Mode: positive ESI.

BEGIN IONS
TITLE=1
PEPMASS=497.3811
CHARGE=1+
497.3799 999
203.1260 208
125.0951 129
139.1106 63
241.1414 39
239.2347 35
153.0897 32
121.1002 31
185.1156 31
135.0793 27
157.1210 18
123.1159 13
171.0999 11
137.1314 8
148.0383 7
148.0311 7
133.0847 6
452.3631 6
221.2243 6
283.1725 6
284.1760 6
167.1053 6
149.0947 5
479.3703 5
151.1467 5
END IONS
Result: Precursor ion composition C29H53O6+; no structure assigned. Elutes at 10.8 min.
Peak formulas, by exact mass: 121.1002: C9H13+; 123.1159: C9H15+; 125.0951: C8H13O+; 135.0793: C9H11O+; 139.1106: C9H15O+; 153.0897: C9H13O2+; 157.1210: C9H17O2+; 171.0999: C9H15O3+; 185.1156: C10H17O3+; 203.1260: C10H19O4+; 239.2347: C16H31O+; 241.1414: C13H21O4+; 497.3799: C29H53O6+ precursor

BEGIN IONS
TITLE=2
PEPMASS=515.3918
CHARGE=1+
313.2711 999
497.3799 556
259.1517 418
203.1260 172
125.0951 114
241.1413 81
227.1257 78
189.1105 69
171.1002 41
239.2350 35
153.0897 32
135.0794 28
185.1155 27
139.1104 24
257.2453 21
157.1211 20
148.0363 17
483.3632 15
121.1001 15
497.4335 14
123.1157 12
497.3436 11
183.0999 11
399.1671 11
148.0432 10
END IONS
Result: Ion C29H55O7+, likely [M+H]+ of C29H54O7; structure open. Likely class: Glycerolipids. Confidence 0.94. Elutes at 10.8 min.
Candidates for C29H54O7 [M+H]+, with the chance of each: CCCCCCCCCCCCCCCC(=O)OCC(CO)OC(=O)CCCCCCCC(=O)OC (in silico): 6%; CCCCCCCCCCCCCCCC(=O)OC(CO)COC(=O)CCCCCCCC(=O)OC (in silico): 5%; not listed: 89%
Peak formulas, by exact mass: 125.0951: C8H13O+; 171.1002: C9H15O3+; 189.1105: C9H17O4+; 203.1260: C10H19O4+; 227.1257: C12H19O4+; 241.1413: C13H21O4+; 259.1517: C13H23O5+; 313.2711: C19H37O3+; 497.3799: C29H53O6+ loss of H2O

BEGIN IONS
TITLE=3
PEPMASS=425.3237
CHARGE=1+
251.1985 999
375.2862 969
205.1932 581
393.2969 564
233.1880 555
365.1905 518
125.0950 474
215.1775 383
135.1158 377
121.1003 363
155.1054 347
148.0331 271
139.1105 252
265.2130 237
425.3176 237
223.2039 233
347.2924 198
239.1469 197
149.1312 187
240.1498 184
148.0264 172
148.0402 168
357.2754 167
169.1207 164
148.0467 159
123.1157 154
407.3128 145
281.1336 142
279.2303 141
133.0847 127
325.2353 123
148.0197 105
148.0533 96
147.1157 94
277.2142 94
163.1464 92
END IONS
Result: Best ion formula, uncertain: C25H45O5+. Confidence 0.63. Elutes at 10.9 min.
Peak formulas, by exact mass: 121.1003: C9H13+; 123.1157: C9H15+; 125.0950: C8H13O+; 135.1158: C10H15+; 139.1105: C9H15O+; 147.1157: C11H15+; 149.1312: C11H17+; 155.1054: C9H15O2+; 163.1464: C12H19+; 169.1207: C10H17O2+; 205.1932: C15H25+; 215.1775: C16H23+; 223.2039: C15H27O+; 233.1880: C16H25O+ loss of C9H20O4; 251.1985: C16H27O2+ loss of C9H18O3; 265.2130: C17H29O2+ loss of C8H16O3; 277.2142: C18H29O2+ loss of C7H16O3; 279.2303: C18H31O2+ loss of C7H14O3; 325.2353: C19H33O4+ loss of C6H12O; 347.2924: C23H39O2+ loss of C2H6O3; 357.2754: C24H37O2+ loss of CH8O3; 375.2862: C24H39O3+ loss of CH6O2; 393.2969: C24H41O4+ loss of CH4O; 407.3128: C25H43O4+ loss of H2O; 425.3176: C25H45O5+ precursor

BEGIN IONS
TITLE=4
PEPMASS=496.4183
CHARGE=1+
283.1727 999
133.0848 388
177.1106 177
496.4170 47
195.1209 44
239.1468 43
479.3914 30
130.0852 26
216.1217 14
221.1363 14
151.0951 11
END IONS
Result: Ion C26H58NO7+, likely [M+NH4]+ of C26H54O7; structure open. Likely class: Organooxygen compounds. Confidence 0.95. Elutes at 11.0 min.
Candidates for C26H54O7 [M+NH4]+, with the chance of each: 3,6,9,12,15,18-Hexaoxadotriacontan-1-ol, CCCCCCCCCCCCCCOCCOCCOCCOCCOCCOCCO: 43%; CCCCCCCCCCCCC(C)OCCOCCOCCOCCOCCOCCO (in silico): 7%; not listed: 50%
Peak formulas, by exact mass: 195.1209: C8H19O5+; 239.1468: C10H23O6+; 283.1727: C12H27O7+; 496.4170: C26H58NO7+ precursor

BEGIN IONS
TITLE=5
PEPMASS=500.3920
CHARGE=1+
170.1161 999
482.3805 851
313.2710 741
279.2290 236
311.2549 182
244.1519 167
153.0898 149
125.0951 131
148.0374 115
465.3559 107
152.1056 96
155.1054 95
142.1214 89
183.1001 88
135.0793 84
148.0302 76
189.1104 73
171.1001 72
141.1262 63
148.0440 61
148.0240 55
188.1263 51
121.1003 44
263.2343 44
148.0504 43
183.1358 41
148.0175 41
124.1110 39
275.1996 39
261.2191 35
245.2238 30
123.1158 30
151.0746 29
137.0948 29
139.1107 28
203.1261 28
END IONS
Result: Ion C28H54NO6+, likely [M+H]+ of C28H53NO6; structure open. Confidence 0.82. Elutes at 11.0 min.
Peak formulas, by exact mass: 121.1003: C9H13+; 125.0951: C8H13O+; 135.0793: C9H11O+; 141.1262: C9H17O+; 142.1214: C8H16NO+; 152.1056: C9H14NO+; 153.0898: C9H13O2+; 155.1054: C9H15O2+; 170.1161: C9H16NO2+; 171.1001: C9H15O3+; 183.1001: C10H15O3+; 183.1358: C11H19O2+; 188.1263: C9H18NO3+; 189.1104: C9H17O4+; 244.1519: C12H22NO4+; 263.2343: C18H31O+; 279.2290: C18H31O2+; 311.2549: C19H35O3+ loss of C9H19NO3; 313.2710: C19H37O3+ loss of C9H17NO3; 482.3805: C28H52NO5+ loss of H2O

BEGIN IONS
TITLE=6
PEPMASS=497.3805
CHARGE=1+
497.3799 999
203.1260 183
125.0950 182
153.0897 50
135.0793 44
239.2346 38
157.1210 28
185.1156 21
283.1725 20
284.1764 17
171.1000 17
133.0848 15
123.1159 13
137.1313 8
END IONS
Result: Ion formula C29H53O6+; adduct and structure open. This ion alone may not settle the call. Confidence 0.93. Elutes at 11.2 min.
Peak formulas, by exact mass: 123.1159: C9H15+; 125.0950: C8H13O+; 135.0793: C9H11O+; 137.1313: C10H17+; 153.0897: C9H13O2+; 157.1210: C9H17O2+; 171.1000: C9H15O3+; 185.1156: C10H17O3+; 203.1260: C10H19O4+; 239.2346: C16H31O+; 497.3799: C29H53O6+ precursor

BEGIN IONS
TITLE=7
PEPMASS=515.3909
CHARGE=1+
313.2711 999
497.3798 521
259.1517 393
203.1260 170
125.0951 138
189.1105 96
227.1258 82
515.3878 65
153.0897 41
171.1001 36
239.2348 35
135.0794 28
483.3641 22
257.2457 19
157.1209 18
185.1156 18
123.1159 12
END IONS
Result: Ion C29H55O7+, likely [M+H]+ of C29H54O7; structure open. Likely class: Glycerolipids. Confidence 0.99. Elutes at 11.2 min.
Candidates for C29H54O7 [M+H]+, with the chance of each: CCCCCCCCCCCCCCCC(=O)OCC(CO)OC(=O)CCCCCCCC(=O)OC (in silico): 9%; CCCCCCCCCCCCCCCC(=O)OC(CO)COC(=O)CCCCCCCC(=O)OC (in silico): 7%; not listed: 84%
Peak formulas, by exact mass: 125.0951: C8H13O+; 153.0897: C9H13O2+; 189.1105: C9H17O4+; 203.1260: C10H19O4+; 227.1258: C12H19O4+; 259.1517: C13H23O5+; 313.2711: C19H37O3+; 497.3798: C29H53O6+ loss of H2O; 515.3878: C29H55O7+ precursor

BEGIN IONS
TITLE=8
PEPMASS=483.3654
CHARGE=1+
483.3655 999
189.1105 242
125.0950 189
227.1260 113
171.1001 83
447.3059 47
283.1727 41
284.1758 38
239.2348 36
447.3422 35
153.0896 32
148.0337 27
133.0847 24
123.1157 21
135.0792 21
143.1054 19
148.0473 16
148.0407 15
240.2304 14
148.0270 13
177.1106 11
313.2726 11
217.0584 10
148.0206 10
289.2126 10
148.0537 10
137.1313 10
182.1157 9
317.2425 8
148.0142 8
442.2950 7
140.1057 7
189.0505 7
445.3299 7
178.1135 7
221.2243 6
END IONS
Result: Ion formula C28H51O6+; adduct and structure open. May be an in-source fragment. Confidence 0.93. Elutes at 11.3 min.
Peak formulas, by exact mass: 123.1157: C9H15+; 125.0950: C8H13O+; 135.0792: C9H11O+; 143.1054: C8H15O2+; 153.0896: C9H13O2+; 171.1001: C9H15O3+; 189.1105: C9H17O4+; 227.1260: C12H19O4+; 239.2348: C16H31O+; 447.3422: C28H47O4+ loss of 2 H2O; 483.3655: C28H51O6+ precursor

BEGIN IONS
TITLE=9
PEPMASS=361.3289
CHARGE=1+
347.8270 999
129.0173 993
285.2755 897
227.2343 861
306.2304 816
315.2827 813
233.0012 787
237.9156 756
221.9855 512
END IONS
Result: No confident match or formula. Elutes at 11.4 min.

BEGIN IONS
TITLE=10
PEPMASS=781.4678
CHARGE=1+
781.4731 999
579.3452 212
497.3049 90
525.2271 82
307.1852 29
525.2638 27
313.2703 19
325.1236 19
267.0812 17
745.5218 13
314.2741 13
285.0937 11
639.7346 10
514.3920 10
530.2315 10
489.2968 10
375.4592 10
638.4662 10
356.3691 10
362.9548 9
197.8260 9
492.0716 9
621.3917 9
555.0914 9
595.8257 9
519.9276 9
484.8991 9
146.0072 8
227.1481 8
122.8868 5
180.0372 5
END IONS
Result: Not annotated. Elutes at 11.5 min.

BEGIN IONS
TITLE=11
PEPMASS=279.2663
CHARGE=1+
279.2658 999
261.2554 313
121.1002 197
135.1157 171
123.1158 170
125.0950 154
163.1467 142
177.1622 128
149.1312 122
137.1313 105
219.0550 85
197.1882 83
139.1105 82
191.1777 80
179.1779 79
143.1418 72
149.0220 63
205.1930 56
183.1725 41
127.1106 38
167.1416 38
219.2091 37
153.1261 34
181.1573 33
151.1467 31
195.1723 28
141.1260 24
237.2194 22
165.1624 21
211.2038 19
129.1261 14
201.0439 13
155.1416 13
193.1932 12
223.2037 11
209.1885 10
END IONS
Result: Ion formula C19H35O+; adduct and structure open. Confidence 1.00. Elutes at 11.6 min.
Peak formulas, by exact mass: 121.1002: C9H13+ loss of C10H22O; 123.1158: C9H15+ loss of C10H20O; 125.0950: C8H13O+ loss of C11H22; 127.1106: C8H15O+ loss of C11H20; 129.1261: C8H17O+ loss of C11H18; 135.1157: C10H15+ loss of C9H20O; 137.1313: C10H17+ loss of C9H18O; 139.1105: C9H15O+ loss of C10H20; 141.1260: C9H17O+ loss of C10H18; 143.1418: C9H19O+ loss of C10H16; 149.1312: C11H17+ loss of C8H18O; 151.1467: C11H19+ loss of C8H16O; 153.1261: C10H17O+ loss of C9H18; 155.1416: C10H19O+ loss of C9H16; 163.1467: C12H19+ loss of C7H16O; 165.1624: C12H21+ loss of C7H14O; 167.1416: C11H19O+ loss of C8H16; 177.1622: C13H21+ loss of C6H14O; 179.1779: C13H23+ loss of C6H12O; 181.1573: C12H21O+ loss of C7H14; 183.1725: C12H23O+ loss of C7H12; 191.1777: C14H23+ loss of C5H12O; 195.1723: C13H23O+ loss of C6H12; 197.1882: C13H25O+ loss of C6H10; 205.1930: C15H25+ loss of C4H10O; 211.2038: C14H27O+ loss of C5H8; 219.2091: C16H27+ loss of C3H8O; 237.2194: C16H29O+ loss of C3H6; 261.2554: C19H33+ loss of H2O; 279.2658: C19H35O+ precursor

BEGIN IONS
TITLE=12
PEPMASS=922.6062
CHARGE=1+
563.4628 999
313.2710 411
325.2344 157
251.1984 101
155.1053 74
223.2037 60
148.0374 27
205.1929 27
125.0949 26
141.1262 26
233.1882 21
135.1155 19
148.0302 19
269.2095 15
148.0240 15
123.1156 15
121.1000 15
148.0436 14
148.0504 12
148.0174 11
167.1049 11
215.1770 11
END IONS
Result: No annotation. Elutes at 11.9 min.

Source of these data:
Listed for the study as a whole: Synechococcus, environmental samples
Instrument: Orbitrap Fusion
Preparation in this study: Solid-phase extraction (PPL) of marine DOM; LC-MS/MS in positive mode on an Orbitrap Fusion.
Study design: Interlaboratory comparison of LC-MS analysis of marine dissolved organic matter and algal extracts. Samples include an algal extract, a marine DOM sample and dilutions of the algal extract in the marine DOM matrix, measured in positive mode.
Method: positive mode MS2, Orbitrap Fusion
Material: algal extract
Data set: DOM Interlab-LCMS 2021 - lab20
Keywords: DOM, Inter-Lab study
